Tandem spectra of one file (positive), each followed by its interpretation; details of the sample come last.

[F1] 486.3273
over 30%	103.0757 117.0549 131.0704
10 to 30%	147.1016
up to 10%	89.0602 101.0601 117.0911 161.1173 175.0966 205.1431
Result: C22H48NO10+; most likely C22H44O10 as [M+NH4]+. No structure assigned. Likely class: Carboxylic acids and derivatives. Retention time: 6.5 min.
Structure candidates for C22H44O10 [M+NH4]+, most likely first: COCCOCCOCCOCCOCCOCCOCCOCCC(=O)OC(C)(C)C: 0.16 | CCCCOCCOCCOCCOCCOCCOCCOCCOCCC(=O)OC: 0.11 | CCOC(=O)CCOCCOCCOCCOCCOCCOCCOCCOC(C)C: 0.05 | something else: 0.68
Peak assignments: 175.0966 C8H15O4+ | 161.1173 C8H17O3+ | 147.1016 C7H15O3+ | 131.0704 C6H11O3+ | 117.0549 C5H9O3+ | 103.0757 C5H11O2+ | 101.0601 C5H9O2+ | 89.0602 C4H9O2+

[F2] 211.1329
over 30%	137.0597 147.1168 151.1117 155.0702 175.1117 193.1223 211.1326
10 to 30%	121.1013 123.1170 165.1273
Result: C12H19O3+; most likely C12H18O3 as [M+H]+. No structure assigned. Retention time: 6.5 min.
Peak assignments: 211.1326 C12H19O3+ precursor | 193.1223 C12H17O2+ (loss of H2O) | 175.1117 C12H15O+ (loss of 2 H2O) | 165.1273 C11H17O+ (loss of CH2O2) | 155.0702 C8H11O3+ (loss of C4H8) | 151.1117 C10H15O+ (loss of C2H4O2) | 147.1168 C11H15+ (loss of CH2O2 + H2O) | 137.0597 C8H9O2+ (loss of C4H10O) | 123.1170 C9H15+ (loss of C3H4O3)

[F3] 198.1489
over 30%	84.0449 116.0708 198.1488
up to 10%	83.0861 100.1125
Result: The ion is C11H20NO2+. Retention time: 6.5 min.
Peak assignments: 198.1488 C11H20NO2+ precursor | 116.0708 C5H10NO2+ (loss of C6H10) | 84.0449 C4H6NO+ (loss of C7H14O) | 83.0861 C6H11+ (loss of C5H9NO2)

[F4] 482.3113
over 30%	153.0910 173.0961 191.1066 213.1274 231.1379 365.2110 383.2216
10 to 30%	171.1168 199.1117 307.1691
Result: C26H44NO7+; most likely C26H40O7 as [M+NH4]+. No structure assigned. Retention time: 6.5 min.
Peak assignments: 383.2216 C24H31O4+ (loss of C2H13NO3) | 365.2110 C24H29O3+ (loss of C2H15NO4) | 231.1379 C15H19O2+ | 213.1274 C15H17O+ | 199.1117 C14H15O+ | 191.1066 C12H15O2+ | 173.0961 C12H13O+ | 171.1168 C13H15+ | 153.0910 C9H13O2+

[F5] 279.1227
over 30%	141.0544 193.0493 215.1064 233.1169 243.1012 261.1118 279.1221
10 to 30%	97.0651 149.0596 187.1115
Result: The ion is C15H19O5+. Retention time: 6.4 min.
Peak assignments: 279.1221 C15H19O5+ precursor | 261.1118 C15H17O4+ (loss of H2O) | 243.1012 C15H15O3+ (loss of 2 H2O) | 233.1169 C14H17O3+ (loss of CH2O2) | 215.1064 C14H15O2+ (loss of CH2O2 + H2O) | 193.0493 C10H9O4+ (loss of C5H10O) | 187.1115 C13H15O+ (loss of C2H4O4) | 149.0596 C9H9O2+ (loss of C6H10O3) | 141.0544 C7H9O3+ (loss of C8H10O2) | 97.0651 C6H9O+ (loss of C9H10O4)

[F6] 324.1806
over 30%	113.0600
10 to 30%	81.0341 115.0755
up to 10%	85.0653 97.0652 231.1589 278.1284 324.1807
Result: The ion is C17H26NO5+. Retention time: 6.6 min.
Peak assignments: 324.1807 C17H26NO5+ precursor | 115.0755 C6H11O2+ | 113.0600 C6H9O2+ | 97.0652 C6H9O+ | 85.0653 C5H9O+ | 81.0341 C5H5O+

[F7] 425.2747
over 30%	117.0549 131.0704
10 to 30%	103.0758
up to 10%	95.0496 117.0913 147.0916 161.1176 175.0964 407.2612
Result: C20H41O9+; most likely C20H40O9 as [M+H]+. No structure assigned. Retention time: 6.5 min.
Peak assignments: 131.0704 C6H11O3+ | 117.0549 C5H9O3+ | 103.0758 C5H11O2+

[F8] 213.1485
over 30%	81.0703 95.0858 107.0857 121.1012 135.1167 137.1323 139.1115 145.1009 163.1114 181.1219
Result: C12H21O3+; most likely C12H20O3 as [M+H]+. No structure assigned. Retention time: 6.5 min.
Peak assignments: 181.1219 C11H17O2+ (loss of CH4O) | 163.1114 C11H15O+ (loss of CH6O2) | 139.1115 C9H15O+ (loss of C3H6O2) | 137.1323 C10H17+ (loss of C2H4O3) | 135.1167 C10H15+ (loss of C2H6O3) | 107.0857 C8H11+ (loss of C4H10O3) | 95.0858 C7H11+ (loss of C5H10O3) | 81.0703 C6H9+ (loss of C6H12O3)

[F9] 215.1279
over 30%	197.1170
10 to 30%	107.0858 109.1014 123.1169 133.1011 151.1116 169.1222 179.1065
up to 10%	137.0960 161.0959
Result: C11H19O4+; most likely C11H18O4 as [M+H]+. No structure assigned. Retention time: 6.5 min.
Peak assignments: 197.1170 C11H17O3+ (loss of H2O) | 179.1065 C11H15O2+ (loss of 2 H2O) | 169.1222 C10H17O2+ (loss of CH2O2) | 161.0959 C11H13O+ (loss of 3 H2O) | 151.1116 C10H15O+ (loss of CH2O2 + H2O) | 137.0960 C9H13O+ (loss of C2H6O3) | 123.1169 C9H15+ (loss of C2H4O4) | 109.1014 C8H13+ (loss of C3H6O4) | 107.0858 C8H11+ (loss of C3H8O4)

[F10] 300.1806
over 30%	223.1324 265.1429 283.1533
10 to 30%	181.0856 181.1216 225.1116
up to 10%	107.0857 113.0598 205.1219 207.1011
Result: C15H26NO5+; most likely C15H22O5 as [M+NH4]+. No structure assigned. Retention time: 6.6 min.
Peak assignments: 283.1533 C15H23O5+ (loss of NH3) | 265.1429 C15H21O4+ (loss of H2O + NH3) | 225.1116 C12H17O4+ (loss of C3H9NO) | 223.1324 C13H19O3+ (loss of C2H7NO2) | 207.1011 C12H15O3+ (loss of C3H11NO2) | 205.1219 C13H17O2+ (loss of C2H9NO3) | 181.1216 C11H17O2+ (loss of C4H9NO3) | 181.0856 C10H13O3+ (loss of C5H13NO2) | 113.0598 C6H9O2+ (loss of C9H17NO3) | 107.0857 C8H11+ (loss of C7H15NO5)

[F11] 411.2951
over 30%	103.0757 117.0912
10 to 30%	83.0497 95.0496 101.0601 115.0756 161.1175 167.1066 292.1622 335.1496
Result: C20H43O8+; most likely C20H42O8 as [M+H]+. No structure assigned. Retention time: 6.4 min.
Peak assignments: 167.1066 C10H15O2+ | 161.1175 C8H17O3+ | 117.0912 C6H13O2+ | 115.0756 C6H11O2+ | 103.0757 C5H11O2+ | 101.0601 C5H9O2+ | 95.0496 C6H7O+ | 83.0497 C5H7O+

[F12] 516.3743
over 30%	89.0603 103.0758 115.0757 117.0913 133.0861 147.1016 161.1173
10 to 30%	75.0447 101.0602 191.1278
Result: C24H54NO10+; most likely C24H50O10 as [M+NH4]+. No structure assigned. Likely class: Organooxygen compounds. Retention time: 6.5 min.
Peak assignments: 191.1278 C9H19O4+ | 161.1173 C8H17O3+ | 147.1016 C7H15O3+ | 117.0913 C6H13O2+ | 115.0757 C6H11O2+ | 103.0758 C5H11O2+ | 101.0602 C5H9O2+ | 89.0603 C4H9O2+ | 75.0447 C3H7O2+

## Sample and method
Source given for the study: Bacillariophyta
MS platform: Q Exactive
Preparation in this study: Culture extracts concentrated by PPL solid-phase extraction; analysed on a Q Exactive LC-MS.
Sample: extract: PPL solid-phase extraction
Title: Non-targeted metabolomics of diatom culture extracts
